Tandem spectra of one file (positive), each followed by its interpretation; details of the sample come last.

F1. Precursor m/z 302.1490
mz:114.0532 int:9, mz:115.0543 int:7 (C9H7+ (C7H13N3O3 lost)), mz:117.0566 int:10, mz:118.0631 int:4, mz:130.0642 int:18 (C9H8N+ (C7H12N2O3 lost))
mz:132.0796 int:42 (C9H10N+ (C7H10N2O3 lost)), mz:133.0831 int:6, mz:142.0642 int:17 (C10H8N+ (C6H12N2O3 lost)), mz:143.0665 int:5, mz:144.0802 int:13 (C10H10N+ (C6H10N2O3 lost))
mz:159.0911 int:100 (C10H11N2+ (C6H9NO3 lost)), mz:160.0949 int:15, mz:170.0581 int:18
ID: Composition C16H20N3O3+; not identified further. Likely class: Carboxylic acids and derivatives. Estimated probability 1.00. Observed at 3.2 min.

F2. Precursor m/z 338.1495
mz:147.0440 int:3, mz:159.0913 int:7, mz:175.0399 int:6, mz:207.0645 int:13, mz:208.0652 int:5
mz:220.0970 int:5 (C12H14NO3+ (C7H6N2 lost)), mz:221.0400 int:3, mz:221.1075 int:16 (C15H13N2+ (C4H7NO3 lost)), mz:222.1083 int:3, mz:265.0962 int:65 (C16H13N2O2+ (C3H7NO lost))
mz:266.1036 int:72 (C16H14N2O2+•), mz:267.1074 int:14, mz:268.1068 int:4, mz:293.0909 int:46 (C17H13N2O3+ (C2H7N lost)), mz:294.0952 int:7
mz:338.1491 int:100 (C19H20N3O3+ precursor)
ID: Tentative: Zolpidem carboxylic acid (C19H19N3O3, [M+H]+), Cc1ccc2nc(-c3ccc(C(=O)O)cc3)c(CC(=O)N(C)C)n2c1, or a close isomer. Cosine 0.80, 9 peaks. Observed at 3.3 min.

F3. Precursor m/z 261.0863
mz:115.0546 int:6 (C9H7+ (C4H6N2O4 lost)), mz:120.0422 int:6, mz:142.0601 int:6, mz:146.0574 int:4, mz:161.1050 int:4
mz:169.0762 int:12 (C11H9N2+ (C2H4O4 lost)), mz:170.0588 int:17 (C11H8NO+ (C2H5NO3 lost)), mz:179.0618 int:6, mz:187.0857 int:38 (C11H11N2O+ (C2H2O3 lost)), mz:197.0704 int:44 (C12H9N2O+ (CH2O2 + H2O lost))
mz:198.0707 int:6, mz:215.0810 int:100 (C12H11N2O2+ (CH2O2 lost)), mz:216.0829 int:22, mz:217.0977 int:16, mz:261.0855 int:22 (C13H13N2O4+ precursor)
ID: Ion C13H13N2O4+, likely [M+H]+ of C13H12N2O4; structure open. Estimated probability 0.91. Observed at 3.4 min.
Chance of each structure for C13H12N2O4 [M+H]+: 0.12 O=C(O)C1CC2=C3CC=CC=C3N=C2C(C(=O)O)N1; 0.06 2-[(2-oxo-1H-quinoline-4-carbonyl)amino]propanoic acid, CC(NC(=O)c1cc(=O)[nH]c2ccccc12)C(=O)O; 0.06 O=C(O)C1CCC2C(=O)Nc3ccccc3C(=O)N12 (in silico); 0.76 not listed

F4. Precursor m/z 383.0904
mz:114.0370 int:31 (C5H8NS+), mz:120.0803 int:12 (C8H10N+), mz:121.0276 int:100 (C7H5O2+), mz:122.0320 int:13, mz:128.0524 int:30 (C6H10NS+)
mz:142.0315 int:5 (C6H8NOS+), mz:160.0421 int:92 (C6H10NO2S+), mz:161.0462 int:4, mz:174.0583 int:20 (C7H12NO2S+), mz:178.0488 int:10 (C9H8NO3+)
mz:189.0676 int:7 (C7H13N2O2S+ (C9H6O5 lost)), mz:293.0953 int:5 (C14H17N2O3S+ (C2H2O4 lost))
ID: Ion C16H19N2O7S+, likely [M+H]+ of C16H18N2O7S; structure open. Likely class: Carboxylic acids and derivatives. Estimated probability 0.95. Observed at 3.6 min.
Chance of each structure for C16H18N2O7S [M+H]+: 0.22 CC1(C)SC(C(NC(=O)C(=O)c2ccc(O)cc2)C(=O)O)NC1C(=O)O (in silico); 0.78 not listed

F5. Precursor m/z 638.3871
mz:183.1485 int:19 (C10H19N2O+), mz:186.1224 int:26 (C8H16N3O2+), mz:211.1429 int:14 (C11H19N2O2+), mz:214.1179 int:19 (C9H16N3O3+), mz:215.1382 int:100 (C10H19N2O3+)
mz:216.1418 int:14, mz:311.1702 int:14, mz:425.2738 int:16 (C21H37N4O5+), mz:426.2769 int:5
ID: Ion C30H52N7O8+, likely [M+H]+ of C30H51N7O8; structure open. Likely class: Polypeptides. Estimated probability 0.91. Observed at 4.3 min.

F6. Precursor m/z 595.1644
mz:136.0766 int:4, mz:159.0878 int:7, mz:160.0416 int:8, mz:189.0701 int:4 (C15H9+), mz:213.1237 int:4
mz:233.0574 int:4, mz:287.0529 int:100 (C15H11O6+), mz:288.0579 int:21, mz:301.0706 int:27 (C16H13O6+), mz:302.0705 int:5
ID: Composition C27H31O15+; not identified further. Likely class: Flavonoids. Estimated probability 1.00. Observed at 4.4 min.

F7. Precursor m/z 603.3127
mz:114.0352 int:7, mz:130.0623 int:7, mz:132.0791 int:16, mz:133.0815 int:7, mz:143.1177 int:83 (C7H15N2O+)
mz:144.0797 int:16 (C10H10N+), mz:157.0609 int:18 (C6H9N2O3+), mz:157.1324 int:7 (C8H17N2O+), mz:159.0909 int:100 (C10H11N2+), mz:160.0393 int:7 (C9H6NO2+)
mz:160.0929 int:7, mz:171.1120 int:46 (C8H15N2O2+), mz:172.1162 int:8, mz:188.0953 int:8, mz:270.1190 int:22 (C10H16N5O4+)
mz:271.1103 int:7 (C20H15O+), mz:287.1378 int:54 (C16H19N2O3+), mz:288.1364 int:37 (C20H18NO+), mz:298.1167 int:27 (C16H16N3O3+), mz:299.1231 int:8
mz:300.1556 int:30, mz:304.1643 int:36 (C16H22N3O3+), mz:305.1641 int:6 (C20H21N2O+), mz:316.1309 int:11, mz:317.1314 int:7
mz:458.2322 int:8, mz:486.2261 int:11 (C28H30N4O4+•), mz:487.2344 int:6 (C28H31N4O4+ (CH12N2O4 lost))
ID: Ion C29H43N6O8+, likely [M+H]+ of C29H42N6O8; structure open. Likely class: Polypeptides. Estimated probability 0.96. Observed at 4.7 min.

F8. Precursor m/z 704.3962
mz:143.1181 int:18 (C7H15N2O+), mz:147.0447 int:18, mz:157.0941 int:12, mz:157.1333 int:43 (C8H17N2O+), mz:171.1113 int:14
mz:185.0906 int:44 (C8H13N2O3+), mz:185.1283 int:31 (C9H17N2O2+), mz:188.0706 int:15 (C11H10NO2+), mz:216.0974 int:12, mz:239.1709 int:9 (C8H23N4O4+)
mz:240.1341 int:10 (C11H18N3O3+), mz:242.1473 int:69 (C9H18N6O2+•), mz:258.1459 int:26 (C12H16N7+), mz:263.1382 int:100 (C14H19N2O3+), mz:264.1414 int:46
mz:284.1643 int:13 (C18H22NO2+), mz:299.1365 int:9, mz:311.1703 int:14, mz:327.2378 int:17 (C16H31N4O3+), mz:329.1803 int:20
mz:332.1542 int:11 (C12H22N5O6+), mz:350.1702 int:56, mz:351.1736 int:15, mz:355.2346 int:10, mz:414.2668 int:17
mz:442.2635 int:18 (C20H36N5O6+), mz:443.2649 int:17 (C24H35N4O4+), mz:704.3926 int:14 (C34H54N7O9+ precursor)
ID: Ion C34H54N7O9+, likely [M+H]+ of C34H53N7O9; structure open. Likely class: Polypeptides. Estimated probability 0.95. Observed at 4.9 min.

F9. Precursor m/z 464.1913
mz:137.0596 int:15 (C8H9O2+), mz:152.1062 int:7 (C9H14NO+), mz:175.0753 int:5 (C11H11O2+), mz:203.0698 int:100 (C12H11O3+), mz:204.0726 int:13
mz:288.1584 int:74 (C17H22NO3+ (C6H8O6 lost)), mz:289.1614 int:14, mz:464.1913 int:5 (C23H30NO9+ precursor)
ID: Ion C23H30NO9+, likely [M+H]+ of C23H29NO9; structure open. Likely class: Organooxygen compounds. Estimated probability 0.97. Observed at 5.0 min.
Chance of each structure for C23H29NO9 [M+H]+: 0.21 COc1cc(C=CC=CC(=O)N2CCCCC2)ccc1OC1OC(C(=O)O)C(O)C(O)C1O (in silico); 0.03 COc1ccc(C=CC=CC(=O)N2CCCCC2)cc1OC1OC(C(=O)O)C(O)C(O)C1O (in silico); 0.76 not listed

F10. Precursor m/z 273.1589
mz:94.0437 int:9, mz:117.0706 int:14, mz:127.0595 int:9, mz:127.9384 int:8, mz:129.0688 int:14 (C10H9+ (C6H12N2O2 lost))
mz:130.0832 int:10, mz:143.0743 int:17, mz:144.0802 int:54 (C10H10N+ (C6H11NO2 lost)), mz:145.0840 int:18, mz:148.0532 int:9
mz:155.0720 int:9, mz:156.0774 int:23, mz:157.0810 int:13, mz:158.0930 int:17, mz:159.0982 int:12
mz:160.1160 int:9, mz:168.0798 int:9 (C12H10N+ (C4H11NO2 lost)), mz:169.0881 int:12 (C12H11N+•), mz:170.0966 int:9 (C12H12N+ (C4H9NO2 lost)), mz:182.0970 int:22
mz:195.1132 int:9, mz:196.1106 int:22 (C14H14N+ (C2H7NO2 lost)), mz:199.1329 int:8, mz:210.1275 int:100 (C15H16N+ (CH5NO2 lost)), mz:211.1303 int:29
mz:212.1319 int:11, mz:228.1369 int:40 (C15H18NO+ (CH3NO lost)), mz:229.1408 int:8
ID: Composition C16H21N2O2+; not identified further. Estimated probability 0.92. Observed at 5.0 min.
Chance of each structure for C16H20N2O2 [M+H]+: 0.05 CC(C)CC1NC(C(=O)O)Cc2c1[nH]c1ccccc21; 0.04 CCCCC1NC(C(=O)O)Cc2c1[nH]c1ccccc21; 0.03 CCCC1NC(C(=O)OC)Cc2c1[nH]c1ccccc21; 0.88 not listed

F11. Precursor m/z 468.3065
mz:95.0600 int:3 (C5H7N2+), mz:107.0850 int:3 (C8H11+), mz:109.0998 int:5, mz:110.0708 int:42 (C5H8N3+), mz:111.0726 int:5
mz:114.0405 int:3, mz:119.0839 int:3, mz:121.1006 int:3 (C9H13+), mz:125.0950 int:4 (C8H13O+), mz:145.0286 int:2 (C9H5O2+)
mz:155.1081 int:3, mz:156.0760 int:59 (C6H10N3O2+), mz:157.0830 int:6, mz:189.1203 int:2, mz:277.2204 int:5
mz:398.3371 int:3, mz:422.3006 int:33 (C23H40N3O4+ (CH2O2 lost)), mz:423.3060 int:7, mz:424.3113 int:5, mz:468.3062 int:100 (C24H42N3O6+ precursor)
ID: Ion C24H42N3O6+, likely [M+H]+ of C24H41N3O6; structure open. Estimated probability 0.92. Observed at 5.2 min.

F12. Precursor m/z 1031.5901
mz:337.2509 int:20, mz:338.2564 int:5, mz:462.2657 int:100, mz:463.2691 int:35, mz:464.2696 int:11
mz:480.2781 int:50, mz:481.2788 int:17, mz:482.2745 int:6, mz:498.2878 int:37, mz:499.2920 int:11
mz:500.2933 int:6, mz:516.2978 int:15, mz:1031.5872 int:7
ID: Composition C52H91N2O14S2+; not identified further. Likely class: Steroids and steroid derivatives. Estimated probability 1.00. Observed at 5.9 min.

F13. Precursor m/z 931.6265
mz:319.2400 int:6 (C24H31+), mz:337.2520 int:25 (C24H33O+), mz:338.2559 int:8, mz:412.2840 int:100 (C26H38NO3+), mz:413.2873 int:28
mz:414.2911 int:6, mz:430.2943 int:62 (C26H40NO4+), mz:431.2984 int:18, mz:448.3052 int:30 (C26H42NO5+), mz:449.3082 int:6
mz:466.3151 int:25 (C26H44NO6+), mz:467.3202 int:11
ID: Composition C52H87N2O12+; not identified further. Estimated probability 1.00. Observed at 6.4 min.

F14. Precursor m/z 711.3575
mz:120.0785 int:31, mz:133.0840 int:20, mz:156.0750 int:76, mz:169.1379 int:19 (C11H18F+), mz:187.1437 int:45 (C9H19N2O2+)
mz:188.1490 int:40 (C7H18N5O+), mz:197.1320 int:19, mz:201.1147 int:19, mz:213.1551 int:20, mz:215.1379 int:33
mz:229.1190 int:44, mz:233.1609 int:25 (C9H21N4O3+), mz:235.1163 int:52, mz:244.0853 int:24 (C16H10N3+), mz:253.1280 int:100 (C11H17N4O3+)
mz:254.1323 int:22, mz:259.0984 int:21, mz:299.1299 int:23, mz:367.1715 int:20 (C21H21F2N4+), mz:372.1797 int:26
mz:455.2170 int:31, mz:473.2209 int:29, mz:496.2198 int:41, mz:541.2776 int:18, mz:567.2505 int:20
mz:568.2465 int:19, mz:568.2916 int:18, mz:666.3088 int:36 (C38H40F2N6O3+•)
ID: Formula C39H44F2N8O3 ([M+H]+), rings plus double bonds: 21. No structure assigned. Observed at 6.8 min.

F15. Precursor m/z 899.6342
mz:339.2671 int:8 (C24H35O+), mz:414.2998 int:100 (C26H40NO3+), mz:415.3026 int:27, mz:432.3105 int:30 (C26H42NO4+), mz:433.3132 int:10
mz:450.3206 int:5 (C26H44NO5+)
ID: Composition C52H87N2O10+; not identified further. Likely class: Steroids and steroid derivatives. Estimated probability 1.00. Observed at 7.3 min.

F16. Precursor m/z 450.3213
mz:119.0851 int:12 (C9H11+), mz:133.1006 int:14 (C10H13+), mz:135.1158 int:18 (C10H15+), mz:145.1005 int:11 (C11H13+), mz:147.1166 int:19 (C11H15+)
mz:149.1311 int:18 (C11H17+), mz:158.0805 int:30 (C7H12NO3+), mz:159.1167 int:15 (C12H15+), mz:161.1322 int:24 (C12H17+), mz:163.1111 int:13 (C11H15O+)
mz:175.1473 int:22 (C13H19+), mz:177.1272 int:16 (C12H17O+), mz:187.1472 int:10 (C14H19+), mz:189.1621 int:17 (C14H21+), mz:199.1476 int:10 (C15H19+)
mz:201.1630 int:50 (C15H21+), mz:211.1470 int:10 (C16H19+), mz:213.1624 int:14 (C16H21+), mz:215.1779 int:35 (C16H23+), mz:229.1566 int:11 (C16H21O+)
mz:238.1427 int:10 (C13H20NO3+), mz:254.2020 int:10, mz:321.2577 int:41 (C24H33+ (C2H11NO5 lost)), mz:322.2597 int:11, mz:339.2679 int:77 (C24H35O+ (C2H9NO4 lost))
mz:340.2704 int:19, mz:414.2996 int:100 (C26H40NO3+ (2 H2O lost)), mz:415.3021 int:31
ID: Composition C26H44NO5+; not identified further. Likely class: Steroids and steroid derivatives. Possibly formed in the source. Estimated probability 1.00. Observed at 7.3 min.

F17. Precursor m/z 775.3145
mz:299.1367 int:18 (C17H19N2O3+), mz:313.1536 int:100 (C18H21N2O3+), mz:314.1593 int:18, mz:475.1663 int:14 (C18H27N4O11+), mz:476.1762 int:6 (C20H30NO12+)
ID: Ion C40H47N4O12+, likely [M+H]+ of C40H46N4O12; structure open. Likely class: Tetrapyrroles and derivatives. Estimated probability 0.92. Observed at 7.7 min.

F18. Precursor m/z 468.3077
mz:104.1060 int:20 (C5H14NO+), mz:124.9976 int:6, mz:184.0728 int:100 (C5H15NO4P+), mz:185.0750 int:6, mz:285.2425 int:7 (C17H33O3+ (C5H14NO4P lost))
mz:468.3053 int:13 (C22H47NO7P+ precursor)
ID: Lipid: LPC 14:0 (C22H46NO7P, [M+H]+). The spectrum gives chain length, not branching or attachment site. Observed at 8.2 min.

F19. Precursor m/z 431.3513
mz:105.0683 int:6, mz:109.0977 int:7, mz:121.1029 int:5, mz:137.0983 int:9, mz:145.1036 int:5
mz:151.0746 int:100 (C9H11O2+), mz:152.0781 int:9, mz:154.1248 int:5, mz:162.0625 int:5, mz:165.0905 int:15 (C10H13O2+)
mz:166.0950 int:5, mz:167.0751 int:5, mz:175.1113 int:5 (C12H15O+), mz:176.1175 int:6, mz:177.0889 int:7
mz:179.0652 int:5, mz:189.0401 int:5, mz:189.0893 int:8 (C12H13O2+), mz:191.1081 int:6, mz:191.1364 int:5
mz:192.0060 int:5, mz:205.1220 int:7 (C13H17O2+), mz:221.1198 int:12, mz:222.1315 int:5, mz:232.9490 int:5
mz:271.0918 int:4, mz:366.1797 int:4, mz:413.3350 int:5
ID: Composition C28H47O3+; not identified further. Estimated probability 0.93. Observed at 8.7 min.

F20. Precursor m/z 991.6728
mz:104.1082 int:10, mz:184.0722 int:35 (C5H15NO4P+), mz:308.2920 int:5 (C20H38NO+), mz:313.2801 int:6, mz:478.3362 int:10
mz:496.3385 int:100, mz:497.3394 int:38, mz:498.3495 int:6, mz:518.3175 int:6, mz:991.6674 int:13 (C48H101N2O14P2+ precursor)
ID: Composition C48H101N2O14P2+; not identified further. Likely class: Glycerophospholipids. Estimated probability 0.98. Observed at 9.2 min.

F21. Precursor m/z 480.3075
mz:95.0856 int:11 (C7H11+), mz:98.9840 int:11 (H4O4P+), mz:104.1059 int:98 (C5H14NO+), mz:105.1034 int:9, mz:111.0775 int:9
mz:125.0002 int:43 (C2H6O4P+), mz:126.0232 int:10, mz:155.0107 int:10 (C3H8O5P+), mz:166.0632 int:31, mz:184.0726 int:100 (C5H15NO4P+)
mz:185.0751 int:15, mz:197.0597 int:12 (C13H9O2+), mz:199.0936 int:10, mz:210.1160 int:10, mz:219.1755 int:10
mz:259.1652 int:10, mz:261.1916 int:11, mz:266.2822 int:10 (C18H36N+), mz:274.9737 int:10, mz:306.2632 int:10 (C16H36NO4+ (C7H11O3P lost))
mz:308.2923 int:96 (C20H38NO+ (C3H9O6P lost)), mz:309.2890 int:22, mz:317.1809 int:13, mz:337.0234 int:10, mz:339.2939 int:21
mz:340.2878 int:17, mz:423.2835 int:16 (C21H44O6P+ (C2H3NO lost)), mz:464.3587 int:17
ID: Tentative composition C23H47NO7P+. Likely class: Glycerophospholipids. Estimated probability 0.80. Observed at 9.3 min.

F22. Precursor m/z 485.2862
mz:98.9830 int:4, mz:104.1088 int:4, mz:155.0093 int:13 (C3H8O5P+), mz:173.0199 int:6 (C3H10O6P+), mz:313.2729 int:100 (C19H37O3+ (C3H9O6P lost))
mz:314.2759 int:20
ID: C22H45O9P, [M+H]+: LPG 16:0 or an isomer (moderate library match). Branching and the place of the chain on the backbone are not determined. Compound class: lysophosphatidylglycerol. Observed at 9.5 min.

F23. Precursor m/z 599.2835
mz:271.1467 int:5 (C21H19+), mz:299.1320 int:7, mz:301.1395 int:25 (C13H21N2O6+), mz:302.1410 int:5, mz:313.1535 int:100 (C18H21N2O3+)
mz:314.1566 int:27, mz:315.1574 int:7, mz:319.2219 int:19, mz:320.2252 int:6, mz:341.3043 int:7
ID: Ion C34H39N4O6+, likely [M+H]+ of C34H38N4O6; structure open. Likely class: Tetrapyrroles and derivatives. Estimated probability 0.93. Observed at 10.1 min.
Chance of each structure for C34H38N4O6 [M+H]+: 0.08 C=CC1=C(C)C(=Cc2[nH]c(Cc3[nH]c(C=C4NC(=O)C(C)=C4C=C)c(C)c3CCC(=O)O)c(CCC(=O)OC)c2C)NC1=O; 0.07 C=CC1=C(C)C(=O)NC1=Cc1[nH]c(C(C)c2[nH]c(C=C3NC(=O)C(C)=C3C=C)c(C)c2CCC(=O)O)c(CCC(=O)O)c1C; 0.05 C=CC1=C(C)C(=O)NC1=Cc1[nH]c(Cc2[nH]c(C=C3NC(=O)C(C)=C3C=C)c(C)c2CCC(=O)OC)c(CCC(=O)O)c1C; 0.04 C=CC1=C(C)C(=Cc2[nH]c(Cc3[nH]c(C=C4NC(=O)C(C)=C4C=C)c(C)c3CCC(=O)OC)c(CCC(=O)O)c2C)NC1=O; 0.03 C=CC1=C(C)C(=Cc2[nH]c(C(C)c3[nH]c(C=C4NC(=O)C(C)=C4C=C)c(C)c3CCC(=O)O)c(CCC(=O)O)c2C)NC1=O (in silico); 0.73 not listed

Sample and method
Listed for the study as a whole: Homo sapiens, Rattus norvegicus
Instrument: maXis
Preparation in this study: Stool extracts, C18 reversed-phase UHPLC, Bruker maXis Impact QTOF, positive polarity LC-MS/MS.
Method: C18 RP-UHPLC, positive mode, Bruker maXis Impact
Material: stool
Project: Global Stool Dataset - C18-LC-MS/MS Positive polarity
Keywords: Stool
Accession: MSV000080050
